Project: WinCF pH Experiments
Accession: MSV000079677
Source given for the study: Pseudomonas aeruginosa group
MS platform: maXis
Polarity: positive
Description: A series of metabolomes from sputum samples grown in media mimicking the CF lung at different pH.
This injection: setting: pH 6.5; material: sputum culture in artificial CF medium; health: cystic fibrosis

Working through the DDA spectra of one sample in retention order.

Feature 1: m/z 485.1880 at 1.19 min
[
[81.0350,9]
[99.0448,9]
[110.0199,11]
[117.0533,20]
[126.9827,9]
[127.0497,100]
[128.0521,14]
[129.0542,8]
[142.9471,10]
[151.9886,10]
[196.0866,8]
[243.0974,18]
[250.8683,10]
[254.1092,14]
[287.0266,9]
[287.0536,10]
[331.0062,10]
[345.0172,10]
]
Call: Composition C20H29N4O10+; not identified further. Confidence 0.91.
Peak assignments: 287.0266: C8H7N4O8+ (loss of C12H22O2); 243.0974: C10H15N2O5+; 196.0866: C12H10N3+; 127.0497: C5H7N2O2+; 99.0448: C5H7O2+

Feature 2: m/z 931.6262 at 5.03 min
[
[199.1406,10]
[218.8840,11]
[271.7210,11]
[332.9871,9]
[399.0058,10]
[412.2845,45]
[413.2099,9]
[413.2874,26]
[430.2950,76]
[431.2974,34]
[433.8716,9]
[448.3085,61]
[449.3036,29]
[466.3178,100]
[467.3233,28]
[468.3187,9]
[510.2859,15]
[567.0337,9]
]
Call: Composition C52H87N2O12+; not identified further. Confidence 1.00.
Peak assignments: 510.2859: C30H40NO6+; 466.3178: C26H44NO6+; 449.3036: C30H41O3+; 448.3085: C29H40N2O2+•; 430.2950: C26H40NO4+; 412.2845: C26H38NO3+

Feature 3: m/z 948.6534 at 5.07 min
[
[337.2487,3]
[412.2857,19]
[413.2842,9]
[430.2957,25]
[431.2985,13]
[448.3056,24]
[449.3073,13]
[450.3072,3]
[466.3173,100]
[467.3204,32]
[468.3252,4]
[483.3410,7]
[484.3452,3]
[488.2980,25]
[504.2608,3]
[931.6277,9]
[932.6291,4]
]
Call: Composition C52H90N3O12+; not identified further. Another ion of the same compound would help confirm this. Confidence 0.97.
Peak assignments: 931.6277: C52H87N2O12+ (loss of NH3); 483.3410: C26H47N2O6+; 466.3173: C26H44NO6+; 448.3056: C26H42NO5+; 431.2985: C23H43O7+; 430.2957: C26H40NO4+; 412.2857: C26H38NO3+

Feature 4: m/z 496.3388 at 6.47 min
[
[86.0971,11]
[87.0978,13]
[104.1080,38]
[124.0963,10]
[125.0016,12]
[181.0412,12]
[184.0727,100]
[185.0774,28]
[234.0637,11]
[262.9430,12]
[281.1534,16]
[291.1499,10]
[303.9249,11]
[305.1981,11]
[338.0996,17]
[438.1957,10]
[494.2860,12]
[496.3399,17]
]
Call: [M+H]+ of LPC 16:0, C24H50NO7P (rule-based lipid annotation).
Peak assignments: 496.3399: precursor; 184.0727: C5H15NO4P+; 86.0971: C5H12N+

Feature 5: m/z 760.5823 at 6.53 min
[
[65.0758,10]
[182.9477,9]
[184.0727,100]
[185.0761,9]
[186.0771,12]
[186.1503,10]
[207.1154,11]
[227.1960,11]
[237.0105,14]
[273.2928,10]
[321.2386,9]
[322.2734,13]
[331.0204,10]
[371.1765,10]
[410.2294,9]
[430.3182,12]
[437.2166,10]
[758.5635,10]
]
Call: PC 34:1, C42H82NO8P, [M+H]+; phosphatidylcholine by its class-specific fragments. Only the total of carbons and double bonds is known.
Peak assignments: 371.1765: C22H28O3P+; 322.2734: C20H36NO2+; 184.0727: C5H15NO4P+

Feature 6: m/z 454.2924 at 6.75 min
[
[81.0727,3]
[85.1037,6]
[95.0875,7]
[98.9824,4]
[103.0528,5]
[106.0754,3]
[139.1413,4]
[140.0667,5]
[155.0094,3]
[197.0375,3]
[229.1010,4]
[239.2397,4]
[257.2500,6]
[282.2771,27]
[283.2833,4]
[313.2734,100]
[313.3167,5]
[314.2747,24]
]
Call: lysophosphatidylethanolamine; LPE 16:0; C21H44NO7P; [M+H]+. The spectrum gives chain length, not branching or attachment site.
Peak assignments: 313.2734: C19H37O3+ (loss of C2H8NO4P); 282.2771: C18H36NO+ (loss of C3H9O6P)

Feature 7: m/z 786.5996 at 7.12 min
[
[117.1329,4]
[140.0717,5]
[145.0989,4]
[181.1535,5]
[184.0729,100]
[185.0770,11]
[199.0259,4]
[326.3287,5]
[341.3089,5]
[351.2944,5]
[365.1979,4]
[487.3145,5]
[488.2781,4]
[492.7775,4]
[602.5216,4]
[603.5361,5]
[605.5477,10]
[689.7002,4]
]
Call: Composition C44H85NO8P+; not identified further. Confidence 1.00.
Peak assignments: 605.5477: C39H73O4+ (loss of C5H12NO4P); 603.5361: C39H71O4+ (loss of C5H14NO4P); 488.2781: C24H43NO7P+; 184.0729: C5H15NO4P+

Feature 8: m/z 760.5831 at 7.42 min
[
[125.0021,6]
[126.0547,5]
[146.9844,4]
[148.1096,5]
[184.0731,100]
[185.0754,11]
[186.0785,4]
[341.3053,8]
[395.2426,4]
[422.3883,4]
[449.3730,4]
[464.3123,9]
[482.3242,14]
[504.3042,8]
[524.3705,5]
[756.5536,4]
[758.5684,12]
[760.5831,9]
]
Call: C42H83NO8P+; most likely C42H82NO8P as [M+H]+. No structure assigned. Confidence 1.00.
Peak assignments: 760.5831: precursor; 524.3705: C26H55NO7P+; 482.3242: C23H49NO7P+; 464.3123: C23H47NO6P+; 449.3730: C25H54O4P+; 341.3053: C21H41O3+; 184.0731: C5H15NO4P+; 126.0547: C6H8NO2+

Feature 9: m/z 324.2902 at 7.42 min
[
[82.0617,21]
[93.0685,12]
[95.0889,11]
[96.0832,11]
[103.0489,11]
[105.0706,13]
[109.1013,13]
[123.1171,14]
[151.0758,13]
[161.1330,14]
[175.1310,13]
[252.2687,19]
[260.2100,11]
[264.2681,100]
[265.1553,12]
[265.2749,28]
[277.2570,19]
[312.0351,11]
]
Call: Composition C20H38NO2+; not identified further. Confidence 0.95.
Peak assignments: 264.2681: C18H34N+ (loss of C2H4O2); 252.2687: C17H34N+ (loss of C3H4O2); 161.1330: C12H17+ (loss of C8H21NO2); 151.0758: C9H11O2+ (loss of C11H27N); 123.1171: C9H15+; 109.1013: C8H13+; 105.0706: C8H9+

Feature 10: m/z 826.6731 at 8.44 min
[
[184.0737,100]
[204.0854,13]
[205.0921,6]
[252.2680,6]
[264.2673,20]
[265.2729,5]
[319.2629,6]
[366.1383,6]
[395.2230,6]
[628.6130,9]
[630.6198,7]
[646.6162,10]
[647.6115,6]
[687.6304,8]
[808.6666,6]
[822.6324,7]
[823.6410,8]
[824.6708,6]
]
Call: Lipid: PC O-40:3 (C48H92NO7P, [M+H]+). Sum composition; the individual chains are not resolved.
Peak assignments: 687.6304: C45H83O4+ (loss of C3H10NO3P); 630.6198: C42H80NO2+ (loss of C6H13O5P); 319.2629: C21H35O2+; 264.2673: C18H34N+; 252.2680: C17H34N+; 184.0737: C5H15NO4P+

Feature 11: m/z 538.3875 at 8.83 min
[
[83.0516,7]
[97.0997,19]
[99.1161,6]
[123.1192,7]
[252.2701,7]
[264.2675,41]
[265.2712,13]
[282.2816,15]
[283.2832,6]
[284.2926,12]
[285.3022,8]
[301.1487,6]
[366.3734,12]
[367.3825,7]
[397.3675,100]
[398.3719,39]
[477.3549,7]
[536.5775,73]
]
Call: Level 3: LPE 22:0 | C27H56NO7P | [M+H]+. The spectrum gives chain length, not branching or attachment site.
Peak assignments: 397.3675: C25H49O3+ (loss of C2H8NO4P); 366.3734: C24H48NO+ (loss of C3H9O6P); 284.2926: C18H38NO+; 264.2675: C18H34N+; 99.1161: C7H15+

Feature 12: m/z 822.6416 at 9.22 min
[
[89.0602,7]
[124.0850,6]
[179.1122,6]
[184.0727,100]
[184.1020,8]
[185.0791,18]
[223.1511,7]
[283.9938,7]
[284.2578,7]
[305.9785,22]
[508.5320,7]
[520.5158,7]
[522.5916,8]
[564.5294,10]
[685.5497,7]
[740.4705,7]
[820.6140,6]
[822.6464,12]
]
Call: Lipid: PC O-40:5 (C48H88NO7P, [M+H]+).
Peak assignments: 685.5497: C40H78O6P+ (loss of C8H11NO); 284.2578: C17H34NO2+; 184.0727: C5H15NO4P+

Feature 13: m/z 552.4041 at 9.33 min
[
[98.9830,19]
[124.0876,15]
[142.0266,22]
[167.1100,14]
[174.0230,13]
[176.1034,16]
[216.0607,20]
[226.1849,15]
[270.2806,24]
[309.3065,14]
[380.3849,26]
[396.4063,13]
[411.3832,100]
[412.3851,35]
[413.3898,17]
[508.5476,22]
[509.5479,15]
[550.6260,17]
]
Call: LPE 23:0, C28H58NO7P, [M+H]+; lysophosphatidylethanolamine by its class-specific fragments. The spectrum gives chain length, not branching or attachment site.
Peak assignments: 411.3832: C26H51O3+ (loss of C2H8NO4P); 270.2806: C17H36NO+; 142.0266: C2H9NO4P+; 98.9830: H4O4P+

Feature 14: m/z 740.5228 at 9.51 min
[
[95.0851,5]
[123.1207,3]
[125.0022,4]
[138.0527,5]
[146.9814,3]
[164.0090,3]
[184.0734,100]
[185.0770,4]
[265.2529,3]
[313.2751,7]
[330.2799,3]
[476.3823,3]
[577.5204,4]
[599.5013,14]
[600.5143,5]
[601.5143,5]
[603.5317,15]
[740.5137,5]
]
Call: Composition C41H75NO8P+; not identified further. Likely class: Glycerophospholipids. Confidence 0.95.
Peak assignments: 740.5137: precursor; 603.5317: C39H71O4+ (loss of C2H4NO4P); 601.5143: C39H69O4+ (loss of C2H6NO4P); 600.5143: C35H71NO4P+ (loss of C6H4O4); 599.5013: C39H67O4+ (loss of C2H8NO4P); 313.2751: C19H37O3+; 184.0734: C5H15NO4P+; 95.0851: C7H11+

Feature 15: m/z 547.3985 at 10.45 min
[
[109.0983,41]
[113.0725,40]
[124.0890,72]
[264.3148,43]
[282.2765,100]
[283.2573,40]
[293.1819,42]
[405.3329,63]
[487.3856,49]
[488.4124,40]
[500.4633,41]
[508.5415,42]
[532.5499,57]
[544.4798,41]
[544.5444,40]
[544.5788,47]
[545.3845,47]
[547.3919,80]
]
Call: No annotation.

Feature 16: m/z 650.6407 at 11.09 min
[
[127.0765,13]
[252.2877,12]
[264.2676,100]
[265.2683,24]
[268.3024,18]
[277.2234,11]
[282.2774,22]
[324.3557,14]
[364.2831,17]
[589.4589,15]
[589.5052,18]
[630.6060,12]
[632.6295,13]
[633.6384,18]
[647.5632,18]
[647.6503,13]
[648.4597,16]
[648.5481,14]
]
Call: Fragments are those of a ceramide. Mass fits Cer 18:1;O2/24:0, C42H83NO3, as [M+H]+. Double-bond positions are not determined.
Peak assignments: 632.6295: C42H82NO2+ (loss of H2O); 282.2774: C18H36NO+; 264.2676: C18H34N+

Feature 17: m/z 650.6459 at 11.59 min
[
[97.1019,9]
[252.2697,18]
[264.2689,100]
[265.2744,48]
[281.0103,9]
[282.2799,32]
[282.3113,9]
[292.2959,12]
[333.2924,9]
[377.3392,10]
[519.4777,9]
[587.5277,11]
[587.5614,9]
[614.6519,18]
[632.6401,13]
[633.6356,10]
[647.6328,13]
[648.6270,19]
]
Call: Level 3: Cer 18:1;O2/24:0 | C42H83NO3 | [M+H]+. Double-bond positions are not determined.
Peak assignments: 282.2799: C18H36NO+; 264.2689: C18H34N+; 252.2697: C17H34N+; 97.1019: C7H13+

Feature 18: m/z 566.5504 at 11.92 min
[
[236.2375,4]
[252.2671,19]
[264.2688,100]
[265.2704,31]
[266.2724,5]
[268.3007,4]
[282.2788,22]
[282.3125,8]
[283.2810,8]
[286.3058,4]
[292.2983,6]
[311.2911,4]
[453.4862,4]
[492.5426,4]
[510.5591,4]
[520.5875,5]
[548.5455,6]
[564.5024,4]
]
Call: ceramide; Cer 18:1;O2/18:0; C36H71NO3; [M+H]+. Double-bond positions are not determined.
Peak assignments: 292.2983: C20H38N+; 282.2788: C18H36NO+; 264.2688: C18H34N+; 252.2671: C17H34N+; 236.2375: C16H30N+

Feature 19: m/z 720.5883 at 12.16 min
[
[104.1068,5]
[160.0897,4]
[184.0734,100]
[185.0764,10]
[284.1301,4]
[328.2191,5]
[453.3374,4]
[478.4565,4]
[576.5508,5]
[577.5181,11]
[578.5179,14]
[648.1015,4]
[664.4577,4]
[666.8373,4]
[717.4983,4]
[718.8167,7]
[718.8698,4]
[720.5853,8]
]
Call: [M+H]+ of PC O-32:0, C40H82NO7P (rule-based lipid annotation). Only the total of carbons and double bonds is known.
Peak assignments: 720.5853: precursor; 577.5181: C37H69O4+ (loss of C3H14NO3P); 576.5508: C34H75NO3P+ (loss of C6H8O4); 184.0734: C5H15NO4P+; 104.1068: C5H14NO+

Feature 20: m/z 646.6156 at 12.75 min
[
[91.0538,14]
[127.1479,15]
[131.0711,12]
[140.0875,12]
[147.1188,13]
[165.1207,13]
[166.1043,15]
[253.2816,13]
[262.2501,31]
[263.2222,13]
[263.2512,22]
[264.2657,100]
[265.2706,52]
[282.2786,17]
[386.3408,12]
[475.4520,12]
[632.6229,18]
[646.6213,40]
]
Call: Level 3: Cer 42:3;O2 | C42H79NO3 | [M+H]+.
Peak assignments: 475.4520: C32H59O2+ (loss of C10H21NO); 282.2786: C18H36NO+; 131.0711: C6H11O3+; 127.1479: C9H19+; 91.0538: C7H7+

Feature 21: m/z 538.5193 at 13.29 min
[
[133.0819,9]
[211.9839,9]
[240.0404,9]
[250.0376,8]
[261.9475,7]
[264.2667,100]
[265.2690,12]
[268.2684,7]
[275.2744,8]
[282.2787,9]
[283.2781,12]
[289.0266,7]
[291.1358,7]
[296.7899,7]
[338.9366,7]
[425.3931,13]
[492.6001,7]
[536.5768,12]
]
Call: Level 3: Cer 18:1;O2/16:0 | C34H67NO3 | [M+H]+.
Peak assignments: 282.2787: C18H36NO+; 275.2744: C20H35+; 264.2667: C18H34N+
